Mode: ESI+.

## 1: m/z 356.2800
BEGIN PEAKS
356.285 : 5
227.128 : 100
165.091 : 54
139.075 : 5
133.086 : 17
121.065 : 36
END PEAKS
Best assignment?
Ion formula C20H38NO4+; adduct and structure open. (p = 1.00). Retention time: 220 s.
Peak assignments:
m/z 227.128 C12H19O4+ (loss of C8H19N)
m/z 165.091 C10H13O2+ (loss of C10H25NO2)
m/z 139.075 C8H11O2+
m/z 121.065 C8H9O+

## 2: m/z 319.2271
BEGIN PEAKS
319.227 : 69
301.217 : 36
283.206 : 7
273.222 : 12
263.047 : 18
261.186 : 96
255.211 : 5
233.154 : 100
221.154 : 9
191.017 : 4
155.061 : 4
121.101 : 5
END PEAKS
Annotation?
Ion formula C20H31O3+; adduct and structure open. (p = 1.00). Retention time: 292 s.
Peak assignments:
m/z 319.227 C20H31O3+ (precursor)
m/z 301.217 C20H29O2+ (loss of H2O)
m/z 283.206 C20H27O+ (loss of 2 H2O)
m/z 273.222 C19H29O+ (loss of CH2O2)
m/z 261.186 C17H25O2+ (loss of C3H6O)
m/z 255.211 C19H27+ (loss of CH2O2 + H2O)
m/z 233.154 C15H21O2+ (loss of C5H10O)
m/z 221.154 C14H21O2+ (loss of C6H10O)
m/z 121.101 C9H13+ (loss of C11H18O3)

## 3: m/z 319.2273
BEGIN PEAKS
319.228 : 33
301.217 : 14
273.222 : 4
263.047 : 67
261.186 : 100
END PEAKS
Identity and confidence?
Ion formula C20H31O3+; adduct and structure open. (p = 1.00). Retention time: 313 s.
Peak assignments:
m/z 319.228 C20H31O3+ (precursor)
m/z 301.217 C20H29O2+ (loss of H2O)
m/z 273.222 C19H29O+ (loss of CH2O2)
m/z 261.186 C17H25O2+ (loss of C3H6O)

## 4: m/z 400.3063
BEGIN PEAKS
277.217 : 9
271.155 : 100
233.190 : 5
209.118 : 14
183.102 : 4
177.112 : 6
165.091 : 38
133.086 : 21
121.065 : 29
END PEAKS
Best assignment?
Ion formula C22H42NO5+; adduct and structure open. (p = 1.00). Retention time: 368 s.
Peak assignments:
m/z 271.155 C14H23O5+ (loss of C8H19N)
m/z 209.118 C12H17O3+ (loss of C10H25NO2)
m/z 183.102 C10H15O3+
m/z 165.091 C10H13O2+
m/z 121.065 C8H9O+

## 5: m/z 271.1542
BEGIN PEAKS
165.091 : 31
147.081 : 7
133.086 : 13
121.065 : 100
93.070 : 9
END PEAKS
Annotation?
Ion formula C14H23O5+; adduct and structure open. (p = 1.00). Retention time: 374 s.
Peak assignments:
m/z 165.091 C10H13O2+ (loss of C4H10O3)
m/z 147.081 C10H11O+ (loss of C4H12O4)
m/z 133.086 C6H13O3+ (loss of C8H10O2)
m/z 121.065 C8H9O+ (loss of C6H14O4)
m/z 93.070 C7H9+ (loss of C7H14O5)

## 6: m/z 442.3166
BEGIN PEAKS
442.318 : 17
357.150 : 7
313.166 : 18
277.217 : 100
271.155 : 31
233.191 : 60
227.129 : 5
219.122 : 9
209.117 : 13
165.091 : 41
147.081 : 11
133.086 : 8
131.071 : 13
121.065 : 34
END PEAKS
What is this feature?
Ion C24H44NO6+, likely [M+NH4]+ of C24H40O6; structure open. (p = 0.97). Retention time: 400 s.
Peak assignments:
m/z 442.318 C24H44NO6+ (precursor)
m/z 313.166 C16H25O6+ (loss of C8H19N)
m/z 277.217 C18H29O2+ (loss of C6H15NO4)
m/z 271.155 C14H23O5+ (loss of C10H21NO)
m/z 233.191 C16H25O+
m/z 227.129 C12H19O4+
m/z 219.122 C10H19O5+
m/z 209.117 C12H17O3+
m/z 165.091 C10H13O2+
m/z 147.081 C10H11O+
m/z 131.071 C6H11O3+
m/z 121.065 C8H9O+

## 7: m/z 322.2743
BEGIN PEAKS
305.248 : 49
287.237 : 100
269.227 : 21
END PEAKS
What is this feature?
Ion C20H36NO2+, likely [M+NH4]+ of C20H32O2; structure open. (p = 0.97). Retention time: 403 s.
Peak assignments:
m/z 305.248 C20H33O2+ (loss of NH3)
m/z 287.237 C20H31O+ (loss of H2O + NH3)
m/z 269.227 C20H29+ (loss of 2 H2O + NH3)

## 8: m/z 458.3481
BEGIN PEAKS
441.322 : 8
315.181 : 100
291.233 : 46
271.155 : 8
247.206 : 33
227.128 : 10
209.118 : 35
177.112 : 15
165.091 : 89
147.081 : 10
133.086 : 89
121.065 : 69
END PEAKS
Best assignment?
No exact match. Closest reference: MG 18:3 ([M+NH4]+ 370.2952), shifted by +88.0524 (+C4H8O2). Likely C25H44O6, observed as [M+NH4]+. Treat the relationship as a lead only. Retention time: 409 s.
Peak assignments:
m/z 315.181 C16H27O6+ (loss of C9H21N)
m/z 271.155 C14H23O5+ (loss of C11H25NO)
m/z 247.206 C17H27O+
m/z 227.128 C12H19O4+
m/z 209.118 C12H17O3+
m/z 165.091 C10H13O2+
m/z 147.081 C10H11O+
m/z 121.065 C8H9O+

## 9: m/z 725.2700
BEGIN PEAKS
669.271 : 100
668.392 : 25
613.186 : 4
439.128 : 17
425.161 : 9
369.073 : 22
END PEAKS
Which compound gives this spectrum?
No annotation. Retention time: 435 s.

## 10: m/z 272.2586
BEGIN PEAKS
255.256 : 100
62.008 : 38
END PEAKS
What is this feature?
Ion formula C16H34NO2+; adduct and structure open. (p = 0.97). Retention time: 437 s.

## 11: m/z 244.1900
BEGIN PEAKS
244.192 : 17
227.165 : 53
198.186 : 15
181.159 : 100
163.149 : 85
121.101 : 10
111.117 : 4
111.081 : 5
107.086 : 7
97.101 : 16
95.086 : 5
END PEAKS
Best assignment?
Ion formula C13H26NO3+; adduct and structure open. (p = 1.00). Retention time: 616 s.
Peak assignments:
m/z 244.192 C13H26NO3+ (precursor)
m/z 227.165 C13H23O3+ (loss of NH3)
m/z 198.186 C12H24NO+ (loss of CH2O2)
m/z 181.159 C12H21O+ (loss of CH5NO2)
m/z 163.149 C12H19+ (loss of CH7NO3)
m/z 121.101 C9H13+ (loss of C4H13NO3)
m/z 111.117 C8H15+ (loss of C5H11NO3)
m/z 111.081 C7H11O+ (loss of C6H15NO2)
m/z 107.086 C8H11+ (loss of C5H15NO3)
m/z 97.101 C7H13+ (loss of C6H13NO3)
m/z 95.086 C7H11+ (loss of C6H15NO3)

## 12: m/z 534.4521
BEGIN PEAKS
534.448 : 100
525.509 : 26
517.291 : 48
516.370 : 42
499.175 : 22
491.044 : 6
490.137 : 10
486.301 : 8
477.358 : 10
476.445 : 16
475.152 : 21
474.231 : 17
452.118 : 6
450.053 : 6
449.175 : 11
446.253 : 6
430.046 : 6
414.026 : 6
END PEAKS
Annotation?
Unknown. Retention time: 924 s.

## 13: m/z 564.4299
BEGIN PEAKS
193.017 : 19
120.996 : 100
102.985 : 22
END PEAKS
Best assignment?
Ion formula C30H62NO6S+; adduct and structure open. (p = 0.92). Retention time: 998 s.
Peak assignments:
m/z 193.017 C6H9O5S+
m/z 120.996 C3H5O3S+
m/z 102.985 C3H3O2S+

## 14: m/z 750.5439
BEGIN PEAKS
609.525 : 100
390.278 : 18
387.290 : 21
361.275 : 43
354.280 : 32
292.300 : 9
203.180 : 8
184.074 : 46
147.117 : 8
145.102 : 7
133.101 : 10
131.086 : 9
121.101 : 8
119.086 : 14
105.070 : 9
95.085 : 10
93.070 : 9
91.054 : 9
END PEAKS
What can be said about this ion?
Ion formula C43H77NO7P+; adduct and structure open. (p = 0.99). Retention time: 1189 s.
Peak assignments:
m/z 609.525 C41H69O3+ (loss of C2H8NO4P)
m/z 390.278 C20H41NO4P+
m/z 387.290 C25H39O3+
m/z 361.275 C23H37O3+
m/z 354.280 C24H36NO+
m/z 292.300 C20H38N+
m/z 203.180 C15H23+
m/z 184.074 C5H15NO4P+
m/z 147.117 C11H15+
m/z 145.102 C11H13+
m/z 133.101 C10H13+
m/z 131.086 C10H11+
m/z 121.101 C9H13+
m/z 119.086 C9H11+
m/z 105.070 C8H9+
m/z 95.085 C7H11+
m/z 93.070 C7H9+
m/z 91.054 C7H7+

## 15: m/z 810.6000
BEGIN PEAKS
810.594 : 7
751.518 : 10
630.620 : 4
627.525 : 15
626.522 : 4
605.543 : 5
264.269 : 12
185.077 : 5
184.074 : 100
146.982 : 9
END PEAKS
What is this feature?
Ion C46H85NO8P+, likely [M+H]+ of C46H84NO8P; structure open. Class: Glycerophospholipids. (p = 0.93). Retention time: 1247 s.
Peak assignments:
m/z 810.594 C46H85NO8P+ (precursor)
m/z 630.620 C42H80NO2+ (loss of C4H5O6P)
m/z 627.525 C40H69NO4+•
m/z 264.269 C18H34N+
m/z 184.074 C5H15NO4P+

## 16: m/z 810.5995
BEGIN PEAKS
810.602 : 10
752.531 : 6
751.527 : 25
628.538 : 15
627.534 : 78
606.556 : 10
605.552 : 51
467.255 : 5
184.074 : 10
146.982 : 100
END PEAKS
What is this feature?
Ion formula C44H86NNaO8P+; adduct and structure open. Class: Glycerophospholipids. (p = 0.94). Retention time: 1310 s.
Peak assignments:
m/z 810.602 C44H86NNaO8P+ (precursor)
m/z 751.527 C41H77NaO8P+ (loss of C3H9N)
m/z 605.552 C39H73O4+
m/z 467.255 C23H41NaO6P+
m/z 146.982 C2H5NaO4P+

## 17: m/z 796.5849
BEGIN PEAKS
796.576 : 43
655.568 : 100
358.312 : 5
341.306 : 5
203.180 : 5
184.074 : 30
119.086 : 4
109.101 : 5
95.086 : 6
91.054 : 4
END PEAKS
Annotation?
Ion formula C45H83NO8P+; adduct and structure open. Class: Glycerophospholipids. (p = 0.99). Retention time: 1317 s.
Peak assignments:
m/z 655.568 C43H75O4+ (loss of C2H8NO4P)
m/z 358.312 C24H40NO+
m/z 341.306 C21H41O3+
m/z 203.180 C15H23+
m/z 184.074 C5H15NO4P+
m/z 119.086 C9H11+
m/z 109.101 C8H13+
m/z 95.086 C7H11+
m/z 91.054 C7H7+

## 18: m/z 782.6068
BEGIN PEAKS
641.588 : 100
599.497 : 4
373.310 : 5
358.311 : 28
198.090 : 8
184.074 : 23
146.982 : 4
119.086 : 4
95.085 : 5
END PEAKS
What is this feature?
Ion formula C45H85NO7P+; adduct and structure open. (p = 1.00). Retention time: 1366 s.
Peak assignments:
m/z 641.588 C43H77O3+ (loss of C2H8NO4P)
m/z 373.310 C25H41O2+
m/z 358.311 C24H40NO+
m/z 198.090 C6H17NO4P+
m/z 184.074 C5H15NO4P+
m/z 119.086 C9H11+
m/z 95.085 C7H11+

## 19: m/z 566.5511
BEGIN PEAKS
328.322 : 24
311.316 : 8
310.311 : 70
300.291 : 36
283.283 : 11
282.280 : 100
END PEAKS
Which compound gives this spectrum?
Ion C36H72NO3+, likely [M+H]+ of C36H71NO3; structure open. Class: Fatty Acyls. (p = 0.99). Retention time: 1396 s.
Peak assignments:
m/z 328.322 C20H42NO2+
m/z 310.311 C20H40NO+
m/z 300.291 C18H38NO2+
m/z 282.280 C18H36NO+
Possible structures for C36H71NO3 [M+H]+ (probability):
N-hexadecanoyl-N-(2-hydroxyethyl)octadecanamide, CCCCCCCCCCCCCCCCCC(=O)N(CCO)C(=O)CCCCCCCCCCCCCCC: 6%
CCCCCCCCCCCCCCCCCC(=O)NCCOC(=O)CCCCCCCCCCCCCCC (in silico): 3%
CCCCCCCCCCCCCCCCCC(=O)OCCNC(=O)CCCCCCCCCCCCCCC (in silico): 3%
not listed: 88%

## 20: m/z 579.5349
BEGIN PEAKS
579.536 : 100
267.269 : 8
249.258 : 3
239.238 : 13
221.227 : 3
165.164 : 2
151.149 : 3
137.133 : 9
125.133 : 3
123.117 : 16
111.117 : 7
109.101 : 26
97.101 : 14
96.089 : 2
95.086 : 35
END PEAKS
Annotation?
Ion formula C37H71O4+; adduct and structure open. (p = 1.00). Retention time: 1442 s.
Peak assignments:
m/z 579.536 C37H71O4+ (precursor)
m/z 267.269 C18H35O+
m/z 249.258 C18H33+
m/z 239.238 C16H31O+
m/z 221.227 C16H29+
m/z 165.164 C12H21+
m/z 151.149 C11H19+
m/z 137.133 C10H17+
m/z 125.133 C9H17+
m/z 123.117 C9H15+
m/z 111.117 C8H15+
m/z 109.101 C8H13+
m/z 97.101 C7H13+
m/z 95.086 C7H11+

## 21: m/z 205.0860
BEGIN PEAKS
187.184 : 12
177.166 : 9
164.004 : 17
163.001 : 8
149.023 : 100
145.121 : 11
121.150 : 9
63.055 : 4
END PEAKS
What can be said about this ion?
Ion formula C12H13O3+; adduct and structure open. (p = 0.95). Retention time: 1512 s.
Peak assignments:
m/z 149.023 C8H5O3+ (loss of C4H8)

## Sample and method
Species: Homo sapiens
Acquired on: LTQ Velos ETD
This injection: clinical group: reference population, no known metabolic disease; method: LC-MS/MS lipidomics, positive mode; material: cerebrospinal fluid
Title: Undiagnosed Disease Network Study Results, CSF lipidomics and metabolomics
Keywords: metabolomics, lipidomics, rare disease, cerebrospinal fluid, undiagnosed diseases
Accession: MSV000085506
